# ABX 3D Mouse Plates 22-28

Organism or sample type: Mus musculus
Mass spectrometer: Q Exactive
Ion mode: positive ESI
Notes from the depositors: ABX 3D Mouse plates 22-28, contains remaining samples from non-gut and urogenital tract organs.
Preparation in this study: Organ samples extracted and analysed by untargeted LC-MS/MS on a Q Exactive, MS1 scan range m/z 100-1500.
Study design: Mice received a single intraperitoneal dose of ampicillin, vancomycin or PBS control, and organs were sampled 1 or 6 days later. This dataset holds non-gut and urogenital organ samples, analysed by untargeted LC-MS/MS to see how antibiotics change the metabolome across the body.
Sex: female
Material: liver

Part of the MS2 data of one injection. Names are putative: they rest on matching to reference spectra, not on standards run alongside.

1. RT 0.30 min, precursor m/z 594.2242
**TOP (above 70% of base peak)** 90.0551
**HIGH (30-70%)** 85.0286 [C4H5O2+] / 145.0497 [C6H9O4+]
**MID (10-30%)** 97.0285 [C5H5O2+] / 127.0391 [C6H7O3+] / 163.0602 [C6H11O5+]
**LOW (below 10%)** 109.0285 [C6H5O2+] / 325.1136 [C12H21O10+]
-> Composition C21H40NO18+; not identified further. Likely class: Organooxygen compounds.

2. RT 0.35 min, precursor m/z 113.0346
**TOP (above 70% of base peak)** 113.0346 [precursor]
**HIGH (30-70%)** 70.0291 [C3H4NO+ (loss of HNCO)]
**MID (10-30%)** 72.9375 / 96.0081 [C4H2NO2+ (loss of NH3)]
**LOW (below 10%)** 57.0340 / 67.0183 / 90.9478 / 95.0241 [C4H3N2O+ (loss of H2O)]
-> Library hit: Uracil; C4H4N2O2; [M+H]+; O=c1cc[nH]c(=O)[nH]1.

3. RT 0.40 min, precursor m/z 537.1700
**TOP (above 70% of base peak)** 231.0437
**HIGH (30-70%)** 137.0461 [C5H5N4O+]
**MID (10-30%)** 199.0716 [C8H11N2O4+]
**LOW (below 10%)** 155.0813 [C7H11N2O2+] / 185.0385 / 265.0319 [C8H5N6O5+] / 409.0850 [C13H13N8O8+]
-> Composition C20H25N8O10+; not identified further. Another ion of the same compound would help confirm this.

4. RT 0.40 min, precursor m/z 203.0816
**TOP (above 70% of base peak)** 157.0762 [C10H9N2+ (loss of CH2O2)] / 203.0817 [precursor]
**MID (10-30%)** 70.0655 / 116.0708 / 129.1388 / 130.0652 [C9H8N+ (loss of C2H3NO2)]
**LOW (below 10%)** 85.0286 [C4H5O2+] / 86.0966 / 88.0870 / 102.0915 / 112.1121 / 142.0865 / 158.1291 / 185.0711 [C11H9N2O+ (loss of H2O)]
-> Composition C11H11N2O2+; not identified further.
Possible structures for C11H10N2O2 [M+H]+ (probability): Imino-tryptophan, N=C(Cc1c[nH]c2ccccc12)C(=O)O: 7%; 1,2,3,6-tetrahydropyrrolo[3,2-e]indole-2-carboxylic acid, O=C(O)C1Cc2c(ccc3[nH]ccc23)N1: 5%; something else: 88%

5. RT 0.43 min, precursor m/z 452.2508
**TOP (above 70% of base peak)** 120.0810 [C8H10N+]
**HIGH (30-70%)** 84.0810 [C5H10N+] / 129.1024 [C6H13N2O+] / 130.0866 [C6H12NO2+] / 147.1131 [C6H15N2O2+] / 452.2516 [precursor]
**MID (10-30%)** 136.0619 [C5H6N5+] / 159.0278 [C4H5N3O4+•] / 294.1811 [C15H24N3O3+]
**LOW (below 10%)** 70.0655 [C4H8N+] / 131.0818 [C5H11N2O2+] / 207.1133 [C11H15N2O2+] / 381.2143 [C18H29N4O5+ (loss of C3H5NO)] / 434.2410 [C21H32N5O5+ (loss of H2O)]
-> Ion C21H34N5O6+, likely [M+H]+ of C21H33N5O6; structure open.
Possible structures for C21H33N5O6 [M+H]+ (probability): CC(N)C(=O)NC(CO)C(=O)NC(Cc1ccccc1)C(=O)NC(CCCCN)C(=O)O (in silico): 22%; something else: 78%

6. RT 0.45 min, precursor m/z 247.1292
**TOP (above 70% of base peak)** 70.0655 / 72.0811 [C4H10N+]
**HIGH (30-70%)** 84.0446 [C4H6NO+] / 118.0863 [C5H12NO2+]
**MID (10-30%)** 100.0758 / 130.0501 [C5H8NO3+] / 150.0549 / 184.0972 [C9H14NO3+ (loss of CH5NO2)] / 230.1025 [C10H16NO5+ (loss of NH3)] / 247.1330
**LOW (below 10%)** 98.9843 / 148.0605 / 156.1020 [C8H14NO2+ (loss of C2H5NO3)]
-> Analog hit: gamma-Glutamylleucine | CC(C)CC(N=C(O)CCC(N)C(=O)O)C(=O)O | [M+H]+ | delta -14.0157 | -CH2. That gives C10H18N2O5 ([M+H]+). The formula is firmer than the structure.

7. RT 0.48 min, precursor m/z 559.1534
**TOP (above 70% of base peak)** 159.0279 [C5H4N4NaO+]
**HIGH (30-70%)** 291.0703
**MID (10-30%)** 198.9687
**LOW (below 10%)** 70.0655 [C4H8N+] / 136.0617 [C5H6N5+] / 216.9790 / 277.0004
-> Composition C20H24N8NaO10+; not identified further.
Possible structures for C10H12N4O5 [2M+Na]+ (probability): Inosine, O=c1nc[nH]c2c1ncn2C1OC(CO)C(O)C1O: 30%; something else: 70%

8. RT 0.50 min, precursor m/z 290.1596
**TOP (above 70% of base peak)** 85.0286 [C4H5O2+] / 290.1599 [precursor]
**HIGH (30-70%)** 111.0442 [C6H7O2+] / 159.0280
**MID (10-30%)** 60.0813 [C3H10N+] / 101.0598 [C5H9O2+] / 129.0547 [C6H9O3+] / 147.0653 / 213.0760 [C10H13O5+ (loss of C3H11NO)] / 231.0868 [C10H15O6+ (loss of C3H9N)]
**LOW (below 10%)** 83.0494 [C5H7O+] / 144.1021 [C7H14NO2+]
-> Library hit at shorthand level: CAR 6:1;O2 | C13H23NO6 | [M+H]+.

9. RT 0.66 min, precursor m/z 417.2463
**TOP (above 70% of base peak)** 86.0966 [C5H12N+] / 417.2462 [precursor]
**HIGH (30-70%)** 175.1192 [C6H15N4O2+]
**MID (10-30%)** 70.0655 [C4H8N+] / 156.1133 [C7H14N3O+] / 158.0927 [C6H12N3O2+] / 271.1770 [C12H23N4O3+]
**LOW (below 10%)** 60.0562 / 112.0872 [C5H10N3+] / 115.0867 [C5H11N2O+] / 116.0708 [C5H10NO2+] / 173.1285 [C8H17N2O2+] / 197.1281 [C10H17N2O2+] / 225.1240 [C11H17N2O3+]
-> Ion C17H33N6O6+, likely [M+H]+ of C17H32N6O6; structure open. Likely class: Polypeptides.

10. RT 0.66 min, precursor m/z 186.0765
**TOP (above 70% of base peak)** 138.0552 [C7H8NO2+ (loss of CH4O2)]
**HIGH (30-70%)** 126.0554 [C6H8NO2+ (loss of C2H4O2)] / 144.0657 [C6H10NO3+ (loss of C2H2O)]
**MID (10-30%)** 88.0217 / 96.0443 [C5H6NO+ (loss of C3H6O3)] / 98.0605 [C5H8NO+ (loss of C3H4O3)] / 168.0667 [C8H10NO3+ (loss of H2O)] / 186.0762 [precursor]
**LOW (below 10%)** 60.0447 [C2H6NO+] / 84.0445 [C4H6NO+] / 84.9601 / 86.0964 [C5H12N+ (loss of C3O4)] / 109.0287 [C6H5O2+ (loss of C2H7NO2)] / 128.1544
-> Composition C8H12NO4+; not identified further. Likely class: Organooxygen compounds.
Possible structures (probability): N-acetylglucosamine, CC(=O)NC1C(O)OC(CO)C(O)C1O as [M+H-2H2O]+: 30%; N-Acetyl-D-Mannosamine, CC(=O)NC(C=O)C(O)C(O)C(O)CO as [M+H-2H2O]+: 13%; CC(=O)NC1C2OCC(O2)C(O)C1O as [M+H-H2O]+: 9%; 2-Acetamidoglucal, CC(=O)NC1=COC(CO)C(O)C1O as [M+H-H2O]+: 8%; CC(=O)NC1=CC(O)C(CO)OC1O as [M+H-H2O]+: 6%; something else: 34%

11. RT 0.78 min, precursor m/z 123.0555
**TOP (above 70% of base peak)** 123.0554 [precursor]
**MID (10-30%)** 80.0498 [C5H6N+ (loss of HNCO)]
**LOW (below 10%)** 78.9974 / 95.0492 / 96.0446 [C5H6NO+ (loss of HCN)] / 97.0078 / 106.0288 [C6H4NO+ (loss of NH3)]
-> [M+H]+ of C6H6N2O: Nicotinamide, NC(=O)c1cccnc1. Likely class: Pyridines and derivatives.
Possible structures for C6H6N2O [M+H]+ (probability): Nicotinamide, NC(=O)c1cccnc1: 90%; something else: 10%

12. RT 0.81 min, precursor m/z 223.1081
**TOP (above 70% of base peak)** 120.0809 [C8H10N+]
**HIGH (30-70%)** 166.0867 [C9H12NO2+ (loss of C2H3NO)]
**MID (10-30%)** 177.1027 [C10H13N2O+ (loss of CH2O2)]
-> Glycyl-phenylalanine, NCC(=O)NC(Cc1ccccc1)C(=O)O or a close isomer (C11H14N2O3, [M+H]+).
Possible structures for C11H14N2O3 [M+H]+ (probability): Glycyl-phenylalanine, NCC(=O)NC(Cc1ccccc1)C(=O)O: 93%; something else: 7%

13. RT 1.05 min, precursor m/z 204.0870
**TOP (above 70% of base peak)** 138.0552 [C7H8NO2+ (loss of CH6O3)]
**HIGH (30-70%)** 126.0551 [C6H8NO2+ (loss of C2H6O3)] / 144.0659 [C6H10NO3+ (loss of C2H4O2)]
**MID (10-30%)** 84.9599 / 100.0758 [C5H10NO+] / 112.1123 / 129.1385 / 146.0601
**LOW (below 10%)** 84.0444 [C4H6NO+] / 96.0445 [C5H6NO+] / 98.0602 [C5H8NO+] / 112.0759 [C6H10NO+ (loss of C2H4O4)] / 186.0589 / 188.0707
-> Composition C8H14NO5+; not identified further.

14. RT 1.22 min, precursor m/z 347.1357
**TOP (above 70% of base peak)** 304.1293 [C15H18N3O4+ (loss of HNCO)]
**MID (10-30%)** 136.0622 / 216.1132 [C12H14N3O+]
**LOW (below 10%)** 70.0660 [C4H8N+] / 202.0969 [C11H12N3O+] / 272.1039 [C14H14N3O3+ (loss of C2H5NO2)] / 330.1093 [C16H16N3O5+ (loss of NH3)]
-> Composition C16H19N4O5+; not identified further.

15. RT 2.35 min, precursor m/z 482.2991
**TOP (above 70% of base peak)** 70.0655 [C4H8N+]
**HIGH (30-70%)** 169.1337 [C9H17N2O+] / 197.1285 [C10H17N2O2+]
**MID (10-30%)** 72.0812 [C4H10N+] / 286.1760 [C13H24N3O4+] / 383.2301 [C18H31N4O5+ (loss of C5H9NO)]
**LOW (below 10%)** 78.9424 / 84.0446 [C4H6NO+] / 84.0811 [C5H10N+] / 86.0967 [C5H12N+] / 98.0600 [C5H8NO+] / 126.0552 [C6H8NO2+] / 129.1023 [C6H13N2O+] / 244.8936
-> Ion C23H40N5O6+, likely [M+H]+ of C23H39N5O6; structure open. Likely class: Polypeptides.
Possible structures for C23H39N5O6 [M+H]+ (probability): CC(NC(=O)C(NC(=O)C1CCCN1C(=O)C1CCCN1C(=O)C(N)C(C)C)C(C)C)C(=O)O (in silico): 23%; something else: 77%

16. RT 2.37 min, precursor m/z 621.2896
**TOP (above 70% of base peak)** 120.0810 [C8H10N+] / 187.1079 [C8H15N2O3+]
**HIGH (30-70%)** 70.0655 [C4H8N+]
**LOW (below 10%)** 187.0724 / 221.1282 [C12H17N2O2+]
-> Composition C28H41N6O10+; not identified further.

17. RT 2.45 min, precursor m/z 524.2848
**TOP (above 70% of base peak)** 156.0773 [C6H10N3O2+]
**HIGH (30-70%)** 70.0655 [C4H8N+] / 110.0715 [C5H8N3+] / 270.1449 [C12H20N3O4+]
**MID (10-30%)** 72.0811 [C4H10N+] / 86.0967 [C5H12N+] / 171.1136 [C8H15N2O2+] / 199.1078 [C9H15N2O3+]
**LOW (below 10%)** 84.0445 [C4H6NO+] / 129.1020 [C6H13N2O+] / 169.0968 [C8H13N2O2+] / 252.1354 [C12H18N3O3+] / 255.1454 [C11H19N4O3+] / 524.2807 [precursor]
-> Ion C23H38N7O7+, likely [M+H]+ of C23H37N7O7; structure open.
Possible structures for C23H37N7O7 [M+H]+ (probability): CC(NC(=O)C1CCCN1C(=O)C(N)C(C)O)C(=O)NC(C(=O)NC(Cc1cnc[nH]1)C(=O)O)C(C)C (in silico): 18%; something else: 82%

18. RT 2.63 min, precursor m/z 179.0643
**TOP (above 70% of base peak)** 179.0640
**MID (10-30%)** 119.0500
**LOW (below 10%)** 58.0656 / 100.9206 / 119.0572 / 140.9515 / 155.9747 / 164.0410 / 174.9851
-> Unassigned.

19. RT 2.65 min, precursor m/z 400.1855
**TOP (above 70% of base peak)** 400.1855 [precursor]
**MID (10-30%)** 309.1312 [C14H19N3O5+•]
**LOW (below 10%)** 70.0657 [C4H8N+] / 84.0810 [C5H10N+] / 86.0967 [C5H12N+] / 120.0807 [C8H10N+] / 121.0851 / 129.1018 [C6H13N2O+] / 129.8280 / 165.1721 / 201.0305 / 265.1027 [C10H16N3NaO4+•] / 356.1589 [C17H23N3NaO4+ (loss of C2H4O)] / 382.1756 [C19H25N3NaO4+ (loss of H2O)]
-> Ion C19H27N3NaO5+, likely [M+Na]+ of C19H27N3O5; structure open. Another ion of the same compound would help confirm this.

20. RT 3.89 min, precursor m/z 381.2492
**TOP (above 70% of base peak)** 59.0497 [C3H7O+]
**HIGH (30-70%)** 131.0705 [C6H11O3+]
**MID (10-30%)** 103.0756 [C5H11O2+]
-> Ion C18H37O8+, likely [M+H]+ of C18H36O8; structure open. Likely class: Organooxygen compounds.
Possible structures for C18H36O8 [M+H]+ (probability): CC(O)COC(C)COC(C)COC(C)COC(C)COC(C)C(=O)O (in silico): 18%; CC(O)COC(C)COC(C)COC(C)C(=O)OC(C)COC(C)CO: 5%; CC(O)COC(C)COC(C)COC(C)COC(C)COCCC(=O)O: 3%; something else: 74%

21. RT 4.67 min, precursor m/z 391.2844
**TOP (above 70% of base peak)** 355.2638 [C24H35O2+ (loss of 2 H2O)]
**HIGH (30-70%)** 159.1171 [C12H15+] / 373.2744 [C24H37O3+ (loss of H2O)]
**MID (10-30%)** 81.0701 [C6H9+] / 95.0857 [C7H11+] / 105.0700 [C8H9+] / 133.1013 [C10H13+] / 145.1014 [C11H13+] / 147.1171 [C11H15+] / 161.1328 [C12H17+] / 173.1328 [C13H17+] / 199.1485 [C15H19+] / 337.2527 [C24H33O+ (loss of 3 H2O)] / 356.2668
-> Ion C24H39O4+, likely [M+H]+ of C24H38O4; structure open.
Possible structures for C24H38O4 [M+H]+ (probability): CC(CCC(=O)O)C1CCC2C3CC(=O)C4CC(O)CCC4(C)C3CCC12C: 9%; 3beta,7beta-Dihydroxychol-5-en-24-oic Acid, CC(CCC(=O)O)C1CCC2C3C(O)C=C4CC(O)CCC4(C)C3CCC12C: 5%; something else: 86%

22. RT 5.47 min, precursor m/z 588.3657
**TOP (above 70% of base peak)** 104.1071 [C5H14NO+] / 184.0737 [C5H15NO4P+]
**MID (10-30%)** 86.0967 [C5H12N+]
**LOW (below 10%)** 60.0813 [C3H10N+] / 588.3690 [precursor]
-> [M+H]+ of PC 22:3, C30H54NO8P.
